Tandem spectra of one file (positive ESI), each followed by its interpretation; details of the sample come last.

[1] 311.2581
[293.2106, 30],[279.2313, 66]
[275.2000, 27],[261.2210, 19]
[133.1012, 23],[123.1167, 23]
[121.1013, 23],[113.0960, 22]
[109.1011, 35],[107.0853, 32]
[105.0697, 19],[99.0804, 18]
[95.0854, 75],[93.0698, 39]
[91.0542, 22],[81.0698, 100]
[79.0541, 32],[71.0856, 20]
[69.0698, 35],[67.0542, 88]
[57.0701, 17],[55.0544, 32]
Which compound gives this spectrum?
The ion is C19H35O3+. Confidence 1.00. tR 387 s.
Fragment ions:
  55.0544 C4H7+
  57.0701 C4H9+
  67.0542 C5H7+
  69.0698 C5H9+
  71.0856 C5H11+
  79.0541 C6H7+
  81.0698 C6H9+
  91.0542 C7H7+
  93.0698 C7H9+
  95.0854 C7H11+
  99.0804 C6H11O+
  105.0697 C8H9+
  107.0853 C8H11+
  109.1011 C8H13+
  113.0960 C7H13O+
  121.1013 C9H13+
  123.1167 C9H15+
  133.1012 C10H13+
  261.2210 C18H29O+ loss of CH6O2
  279.2313 C18H31O2+ loss of CH4O

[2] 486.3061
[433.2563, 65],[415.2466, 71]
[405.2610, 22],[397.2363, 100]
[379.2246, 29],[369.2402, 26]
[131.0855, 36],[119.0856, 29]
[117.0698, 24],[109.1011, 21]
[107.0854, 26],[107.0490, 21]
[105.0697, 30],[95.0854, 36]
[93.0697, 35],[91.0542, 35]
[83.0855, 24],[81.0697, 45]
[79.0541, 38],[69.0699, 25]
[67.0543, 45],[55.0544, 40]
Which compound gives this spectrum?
C25H44NO8+; most likely C25H40O8 as [M+NH4]+. No structure assigned. Confidence 0.96. tR 387 s.
Fragment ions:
  55.0544 C4H7+
  67.0543 C5H7+
  69.0699 C5H9+
  79.0541 C6H7+
  81.0697 C6H9+
  83.0855 C6H11+
  91.0542 C7H7+
  93.0697 C7H9+
  95.0854 C7H11+
  105.0697 C8H9+
  107.0490 C7H7O+
  107.0854 C8H11+
  109.1011 C8H13+
  117.0698 C9H9+
  119.0856 C9H11+
  131.0855 C10H11+
  397.2363 C25H33O4+ loss of H11NO4
  415.2466 C25H35O5+ loss of H9NO3
  433.2563 C25H37O6+ loss of 2 H2O + NH3

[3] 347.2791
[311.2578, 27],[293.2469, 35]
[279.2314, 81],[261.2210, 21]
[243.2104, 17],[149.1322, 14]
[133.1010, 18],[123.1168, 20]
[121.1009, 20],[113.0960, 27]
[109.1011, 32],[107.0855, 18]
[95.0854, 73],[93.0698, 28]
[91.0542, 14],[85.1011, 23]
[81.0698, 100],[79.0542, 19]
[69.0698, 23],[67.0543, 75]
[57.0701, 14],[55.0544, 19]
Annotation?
C19H39O5+; most likely C19H38O5 as [M+H]+. No structure assigned. Confidence 0.99. tR 389 s.
Fragment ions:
  55.0544 C4H7+
  57.0701 C4H9+
  67.0543 C5H7+
  69.0698 C5H9+
  79.0542 C6H7+
  81.0698 C6H9+
  85.1011 C6H13+
  91.0542 C7H7+
  93.0698 C7H9+
  95.0854 C7H11+
  107.0855 C8H11+
  109.1011 C8H13+
  113.0960 C7H13O+
  121.1009 C9H13+
  123.1168 C9H15+
  133.1010 C10H13+
  149.1322 C11H17+
  243.2104 C18H27+
  261.2210 C18H29O+ loss of CH10O4
  279.2314 C18H31O2+ loss of CH8O3
  293.2469 C19H33O2+ loss of 3 H2O
  311.2578 C19H35O3+ loss of 2 H2O
Chance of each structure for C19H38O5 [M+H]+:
  0.30 methyl (9S,12S,13S)-9,12,13-trihydroxyoctadecanoate, CCCCCC(O)C(O)CCC(O)CCCCCCCC(=O)OC
  0.05 methyl 9,10,13-trihydroxyoctadecanoate, CCCCCC(O)CCC(O)C(O)CCCCCCCC(=O)OC
  0.03 methyl 9,10,12-trihydroxyoctadecanoate, CCCCCCC(O)CC(O)C(O)CCCCCCCC(=O)OC
  0.03 CCCCCC(O)C(O)CC(O)CCCCCCCCC(=O)OC (in silico)
  0.59 other

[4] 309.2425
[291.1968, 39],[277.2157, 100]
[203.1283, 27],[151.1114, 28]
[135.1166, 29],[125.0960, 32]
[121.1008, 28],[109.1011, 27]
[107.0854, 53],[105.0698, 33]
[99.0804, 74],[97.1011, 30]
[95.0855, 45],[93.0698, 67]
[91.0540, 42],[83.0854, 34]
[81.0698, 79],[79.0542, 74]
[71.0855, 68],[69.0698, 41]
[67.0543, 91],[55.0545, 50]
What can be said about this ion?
The ion is C19H33O3+. Class: Fatty Acyls. Confidence 1.00. tR 387 s.
Fragment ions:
  55.0545 C4H7+
  67.0543 C5H7+
  69.0698 C5H9+
  71.0855 C5H11+
  79.0542 C6H7+
  81.0698 C6H9+
  83.0854 C6H11+
  91.0540 C7H7+
  93.0698 C7H9+
  95.0855 C7H11+
  97.1011 C7H13+
  99.0804 C6H11O+
  105.0698 C8H9+
  107.0854 C8H11+
  109.1011 C8H13+
  121.1008 C9H13+
  125.0960 C8H13O+
  135.1166 C10H15+
  151.1114 C10H15O+
  277.2157 C18H29O2+ loss of CH4O

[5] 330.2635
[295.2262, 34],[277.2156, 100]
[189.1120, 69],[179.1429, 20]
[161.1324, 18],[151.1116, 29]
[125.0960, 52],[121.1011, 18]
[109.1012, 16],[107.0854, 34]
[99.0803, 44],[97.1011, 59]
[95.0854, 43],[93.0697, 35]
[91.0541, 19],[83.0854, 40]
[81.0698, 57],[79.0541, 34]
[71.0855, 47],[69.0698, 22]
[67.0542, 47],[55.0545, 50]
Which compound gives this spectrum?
The ion is C18H36NO4+. Confidence 1.00. tR 389 s.
Fragment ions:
  55.0545 C4H7+
  67.0542 C5H7+
  69.0698 C5H9+
  71.0855 C5H11+
  79.0541 C6H7+
  81.0698 C6H9+
  83.0854 C6H11+
  91.0541 C7H7+
  93.0697 C7H9+
  95.0854 C7H11+
  97.1011 C7H13+
  99.0803 C6H11O+
  107.0854 C8H11+
  109.1012 C8H13+
  121.1011 C9H13+
  125.0960 C8H13O+
  151.1116 C10H15O+
  161.1324 C12H17+
  179.1429 C12H19O+
  189.1120 C9H17O4+
  277.2156 C18H29O2+ loss of 2 H2O + NH3
  295.2262 C18H31O3+ loss of H2O + NH3

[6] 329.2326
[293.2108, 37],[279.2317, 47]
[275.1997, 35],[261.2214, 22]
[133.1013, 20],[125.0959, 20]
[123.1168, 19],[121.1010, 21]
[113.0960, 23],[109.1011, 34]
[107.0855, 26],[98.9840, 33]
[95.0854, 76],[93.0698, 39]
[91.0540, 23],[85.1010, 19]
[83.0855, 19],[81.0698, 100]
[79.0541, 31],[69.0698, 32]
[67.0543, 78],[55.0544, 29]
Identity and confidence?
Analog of FA 18:2;O; mass difference +31.9898, +O2. Likely C18H32O5, observed as [M+H]+. Probably two more oxygens; the site is not known. Treat the relationship as a lead only. tR 389 s.
Fragment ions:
  55.0544 C4H7+
  67.0543 C5H7+
  69.0698 C5H9+
  79.0541 C6H7+
  81.0698 C6H9+
  83.0855 C6H11+
  85.1010 C6H13+
  91.0540 C7H7+
  93.0698 C7H9+
  95.0854 C7H11+
  107.0855 C8H11+
  109.1011 C8H13+
  121.1010 C9H13+
  123.1168 C9H15+
  125.0959 C8H13O+
  133.1013 C10H13+
  275.1997 C18H27O2+ loss of 3 H2O
  293.2108 C18H29O3+ loss of 2 H2O

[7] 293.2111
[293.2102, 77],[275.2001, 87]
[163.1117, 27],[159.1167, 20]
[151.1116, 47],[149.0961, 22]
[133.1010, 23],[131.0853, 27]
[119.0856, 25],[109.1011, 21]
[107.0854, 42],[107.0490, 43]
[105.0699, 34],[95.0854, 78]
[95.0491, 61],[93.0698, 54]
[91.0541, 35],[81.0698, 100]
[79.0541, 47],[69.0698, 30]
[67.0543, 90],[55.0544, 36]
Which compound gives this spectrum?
The ion is C18H29O3+. May be an in-source fragment. Confidence 1.00. tR 387 s.
Fragment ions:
  55.0544 C4H7+
  67.0543 C5H7+
  69.0698 C5H9+
  79.0541 C6H7+
  81.0698 C6H9+
  91.0541 C7H7+
  93.0698 C7H9+
  95.0491 C6H7O+
  95.0854 C7H11+
  105.0699 C8H9+
  107.0490 C7H7O+
  107.0854 C8H11+
  109.1011 C8H13+
  119.0856 C9H11+
  131.0853 C10H11+
  133.1010 C10H13+
  149.0961 C10H13O+
  151.1116 C10H15O+
  159.1167 C12H15+
  163.1117 C11H15O+
  275.2001 C18H27O2+ loss of H2O
  293.2102 precursor

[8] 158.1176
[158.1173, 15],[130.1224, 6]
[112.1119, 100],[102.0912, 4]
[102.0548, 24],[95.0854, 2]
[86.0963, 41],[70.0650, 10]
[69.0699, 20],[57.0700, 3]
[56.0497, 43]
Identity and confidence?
C8H16NO2+; most likely C8H15NO2 as [M+H]+. No structure assigned. Class: Carboxylic acids and derivatives. Confidence 0.87. tR 387 s.
Fragment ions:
  56.0497 C3H6N+
  69.0699 C5H9+ loss of C3H7NO2
  70.0650 C4H8N+ loss of C4H8O2
  86.0963 C5H12N+ loss of C3H4O2
  102.0548 C4H8NO2+ loss of C4H8
  102.0912 C5H12NO+ loss of C3H4O
  112.1119 C7H14N+ loss of CH2O2
  130.1224 C7H16NO+ loss of CO
  158.1173 precursor
Chance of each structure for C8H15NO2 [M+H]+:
  0.13 2-(ethenylamino)-4-methylpentanoic acid, C=CNC(CC(C)C)C(=O)O
  0.04 2-methyl-4-(2-methylpropyl)-1,3-oxazolidin-5-one, CC(C)CC1NC(C)OC1=O
  0.83 other

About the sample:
Sample origin: Mus musculus
Acquired on: Q Exactive
Study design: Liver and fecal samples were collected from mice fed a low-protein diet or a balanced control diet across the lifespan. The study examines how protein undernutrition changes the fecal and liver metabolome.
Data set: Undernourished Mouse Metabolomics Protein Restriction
